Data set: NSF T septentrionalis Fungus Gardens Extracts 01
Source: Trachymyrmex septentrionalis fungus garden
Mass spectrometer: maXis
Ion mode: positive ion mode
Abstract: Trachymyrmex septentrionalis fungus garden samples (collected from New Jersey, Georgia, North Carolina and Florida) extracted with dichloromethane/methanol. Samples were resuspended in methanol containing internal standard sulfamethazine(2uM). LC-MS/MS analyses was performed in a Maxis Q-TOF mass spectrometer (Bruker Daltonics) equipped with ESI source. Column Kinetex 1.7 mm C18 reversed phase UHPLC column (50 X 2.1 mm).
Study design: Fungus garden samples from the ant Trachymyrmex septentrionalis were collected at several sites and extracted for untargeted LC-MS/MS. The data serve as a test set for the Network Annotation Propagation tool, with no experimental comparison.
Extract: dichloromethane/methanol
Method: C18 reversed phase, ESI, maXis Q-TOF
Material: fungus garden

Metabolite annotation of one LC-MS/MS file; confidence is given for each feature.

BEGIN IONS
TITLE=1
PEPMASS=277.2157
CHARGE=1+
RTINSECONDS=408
177.1274 5 C12H17O+ loss of C6H12O
179.1099 17
179.1542 8
219.1324 3
221.1110 4
226.0073 10
235.1691 100 C15H23O2+ loss of C3H6
236.1724 15
241.2033 11
261.1412 3
END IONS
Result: The ion is C18H29O2+. (p = 0.99)

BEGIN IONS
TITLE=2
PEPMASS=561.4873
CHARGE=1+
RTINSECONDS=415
279.2297 15
293.2483 15 C19H33O2+
307.2637 19 C20H35O2+
321.2789 23 C21H37O2+
391.3565 14 C26H47O2+ loss of C10H18O2
405.3742 25 C27H49O2+ loss of C9H16O2
417.3722 14 C28H49O2+ loss of C8H16O2
419.3875 26 C28H51O2+ loss of C8H14O2
445.3670 16 C29H49O3+ loss of C7H16O
463.3779 21 C29H51O4+ loss of C7H14
477.3943 13 C30H53O4+ loss of C6H12
543.4769 39 C36H63O3+ loss of H2O
544.4809 17
561.4865 100 precursor
END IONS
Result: The ion is C36H65O4+. (p = 0.99)

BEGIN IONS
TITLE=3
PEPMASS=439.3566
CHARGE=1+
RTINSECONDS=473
189.1632 23 C14H21+
190.1669 6
191.1805 40
192.1823 6
201.1633 28 C15H21+
203.1799 100 C15H23+
204.1827 11
205.1947 30 C15H25+
215.1795 10 C16H23+
243.2083 6
249.1841 6 C16H25O2+ loss of C14H22
255.2147 6
261.1833 10
393.3535 12
END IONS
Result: The ion is C30H47O2+. (p = 1.00)

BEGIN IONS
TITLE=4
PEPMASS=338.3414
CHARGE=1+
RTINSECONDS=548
200.2003 2
224.1240 2
251.2548 3
255.2492 2
256.2635 100 C16H34NO+ loss of C6H10
257.2675 13
END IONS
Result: Ion C22H44NO+, likely [M+H]+ of C22H43NO; structure open. (p = 0.93).
Structure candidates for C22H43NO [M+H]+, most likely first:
N-cyclohexylhexadecanamide, CCCCCCCCCCCCCCCC(=O)NC1CCCCC1, p=0.34
other, p=0.66

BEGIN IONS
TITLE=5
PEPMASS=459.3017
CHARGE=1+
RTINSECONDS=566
183.1200 2
185.1328 3
235.0527 61 C12H12O3P+
236.0559 11
291.1137 100 C16H20O3P+ loss of C12H24
292.1201 6
347.1768 45 C20H28O3P+ loss of C8H16
348.1771 10
349.1970 2
365.1974 3
404.2388 2
442.3541 2
END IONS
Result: Ion C28H44O3P+, likely [M+H]+ of C28H43O3P; structure open. Likely class: Benzene and substituted derivatives. (p = 0.90).
Structure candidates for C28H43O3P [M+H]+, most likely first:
bis(2,4-ditert-butylphenyl) hydrogen phosphite, CC(C)(C)c1ccc(OP(O)Oc2ccc(C(C)(C)C)cc2C(C)(C)C)c(C(C)(C)C)c1, p=0.49
bis(3,5-ditert-butylphenyl) hydrogen phosphite, CC(C)(C)c1cc(OP(O)Oc2cc(C(C)(C)C)cc(C(C)(C)C)c2)cc(C(C)(C)C)c1, p=0.03
bis(3,4-ditert-butylphenyl) hydrogen phosphite, CC(C)(C)c1ccc(OP(O)Oc2ccc(C(C)(C)C)c(C(C)(C)C)c2)cc1C(C)(C)C, p=0.03
other, p=0.45

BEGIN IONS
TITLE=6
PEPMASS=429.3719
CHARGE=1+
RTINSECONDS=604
175.1127 15
177.0900 59 C11H13O2+
187.1099 18
191.1060 94 C12H15O2+
201.1272 30 C14H17O+
203.1093 13
205.1224 100 C13H17O2+
206.1252 29
215.1458 16
219.1393 49
233.1540 42 C15H21O2+ loss of C14H28
247.1687 20 C16H23O2+ loss of C13H26
411.3613 16 C29H47O+ loss of H2O
429.3724 36 precursor
END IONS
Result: The ion is C29H49O2+. (p = 0.91).
Structure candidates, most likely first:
Cc1c(C)c2c(c(C)c1O)C=CC(C)(CCCC(C)CCCC(C)CCCC(C)C)O2 as [M+H]+, p=0.14
Tocopherylquinone, CC1=C(C)C(=O)C(CCC(C)(O)CCCC(C)CCCC(C)CCCC(C)C)=C(C)C1=O as [M+H-H2O]+, p=0.04
other, p=0.82
